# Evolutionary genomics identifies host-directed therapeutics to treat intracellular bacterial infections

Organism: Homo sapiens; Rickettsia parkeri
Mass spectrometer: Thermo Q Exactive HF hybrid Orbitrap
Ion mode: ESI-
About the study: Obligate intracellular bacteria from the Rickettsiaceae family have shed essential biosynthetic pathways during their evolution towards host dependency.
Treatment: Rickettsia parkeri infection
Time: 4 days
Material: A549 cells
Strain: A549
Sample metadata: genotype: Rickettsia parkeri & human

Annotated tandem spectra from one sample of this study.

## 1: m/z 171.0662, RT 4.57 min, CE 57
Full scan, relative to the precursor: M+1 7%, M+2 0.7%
92.9957:1 126.8813:4 127.0764:100[C7H11O2-] 127.0997:2 171.0663:21[C8H11O4- precursor]
C8H11O4-; most likely C8H12O4 as [M-H]-. No structure assigned. Confidence 0.99.

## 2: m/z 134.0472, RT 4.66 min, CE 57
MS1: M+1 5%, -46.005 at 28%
65.0143:2[C3HN2-] 92.0255:12[C4H2N3-] 107.0363:32[C4H3N4-] 134.0472:100[C5H4N5- precursor]
Ion formula C5H4N5-; adduct and structure open. Confidence 1.00.

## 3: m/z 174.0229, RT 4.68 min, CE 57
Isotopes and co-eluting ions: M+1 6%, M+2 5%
61.9882:17 92.8968:8 99.9252:12 112.0402:33[C5H6NO2-] 115.9204:11 116.9281:10 130.0061:8 130.0332:100[C5H8NOS-] 146.0279:12[C5H8NO2S-]
Ion formula C6H8NO3S-; adduct and structure open. Class: Carboxylic acids and derivatives. Confidence 0.98.

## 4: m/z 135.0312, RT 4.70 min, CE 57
65.0143:14[C3HN2-] 92.0253:100[C4H2N3-] 100.8817:4 135.0312:87[C5H3N4O- precursor]
Ion formula C5H3N4O-; adduct and structure open. Confidence 1.00.

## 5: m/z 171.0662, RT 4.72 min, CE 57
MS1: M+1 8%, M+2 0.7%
92.9955:1 99.9260:1 126.8809:6 127.0474:1 127.0764:100[C7H11O2-] 127.1009:2 147.0393:1 171.0663:21[C8H11O4- precursor]
C8H11O4-; most likely C8H12O4 as [M-H]-. No structure assigned. Confidence 0.99.
Candidates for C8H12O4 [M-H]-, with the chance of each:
- 1,4-Cyclohexanedicarboxylic acid, O=C(O)C1CCC(C(=O)O)CC1, p=0.31
- 1,3-Cyclohexanedicarboxylic acid, O=C(O)C1CCCC(C(=O)O)C1, p=0.06
- cyclohexane-1,1-dicarboxylic acid, O=C(O)C1(C(=O)O)CCCCC1, p=0.05
- 1,2-Cyclohexanedicarboxylic acid, O=C(O)C1CCCCC1C(=O)O, p=0.04
- something else, p=0.54

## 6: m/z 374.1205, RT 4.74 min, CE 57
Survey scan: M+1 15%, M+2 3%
88.0403:78[C3H6NO2-] 92.9714:7 130.0507:100[C5H8NO3-] 161.1963:7 238.2651:6 243.0601:6 361.0266:7
Best formula C14H21N3O9 as [M-H]-; not identified further.

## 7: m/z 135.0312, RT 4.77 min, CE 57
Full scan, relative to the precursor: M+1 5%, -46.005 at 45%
65.0144:15[C3HN2-] 66.0097:5 92.0254:100[C4H2N3-] 106.0283:1 133.0151:2 135.0312:83[C5H3N4O- precursor]
Ion formula C5H3N4O-; adduct and structure open. Class: Imidazopyrimidines. Confidence 1.00.

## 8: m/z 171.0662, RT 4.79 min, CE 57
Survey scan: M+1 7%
92.9955:3 99.9255:3 104.9957:3 113.9425:2 126.8811:11 127.0764:100[C7H11O2-] 135.0313:12 142.9921:3 166.0222:3 171.0661:23[C8H11O4- precursor]
C8H11O4-; most likely C8H12O4 as [M-H]-. No structure assigned. Confidence 0.99.
Candidates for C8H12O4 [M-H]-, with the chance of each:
- 1,4-Cyclohexanedicarboxylic acid, O=C(O)C1CCC(C(=O)O)CC1, p=0.30
- 1,3-Cyclohexanedicarboxylic acid, O=C(O)C1CCCC(C(=O)O)C1, p=0.06
- cyclohexane-1,1-dicarboxylic acid, O=C(O)C1(C(=O)O)CCCCC1, p=0.05
- 1,2-Cyclohexanedicarboxylic acid, O=C(O)C1CCCCC1C(=O)O, p=0.04
- something else, p=0.55

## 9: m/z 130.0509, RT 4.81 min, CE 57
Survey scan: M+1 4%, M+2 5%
58.0012:3 58.9225:2 88.0404:100[C3H6NO2-] 130.0508:6[C5H8NO3- precursor]
Ion formula C5H8NO3-; adduct and structure open. Confidence 1.00.

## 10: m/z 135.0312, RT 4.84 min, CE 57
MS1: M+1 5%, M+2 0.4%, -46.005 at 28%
65.0144:20[C3HN2-] 66.0097:7 92.0254:100[C4H2N3-] 106.0285:2 133.0158:2 135.0312:75[C5H3N4O- precursor]
Ion formula C5H3N4O-; adduct and structure open. Confidence 1.00.

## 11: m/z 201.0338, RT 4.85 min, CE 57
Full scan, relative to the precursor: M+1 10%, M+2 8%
52.9772:12 74.0246:50[C2H4NO2-] 91.9622:13 94.9937:15 123.0563:100[C6H7N2O-] 130.9223:12 160.9862:12 167.0460:90[C7H7N2O3-] 180.9915:21
Ion formula C7H9N2O3S-; adduct and structure open. Confidence 0.94.

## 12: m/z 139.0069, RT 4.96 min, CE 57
79.9574:100 83.9988:14 94.9807:67[CH3O3S-] 139.0070:89[C3H7O4S- precursor]
C3H7O4S-; most likely C3H8O4S as [M-H]-. No structure assigned. Confidence 0.93.
Candidates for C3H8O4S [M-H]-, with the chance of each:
- 3-hydroxypropane-1-sulfonic acid, O=S(=O)(O)CCCO, p=0.28
- 2-hydroxypropane-1-sulfonic acid, CC(O)CS(=O)(=O)O, p=0.09
- 1-hydroxyethyl methanesulfonate, CC(O)OS(C)(=O)=O, p=0.04
- something else, p=0.59
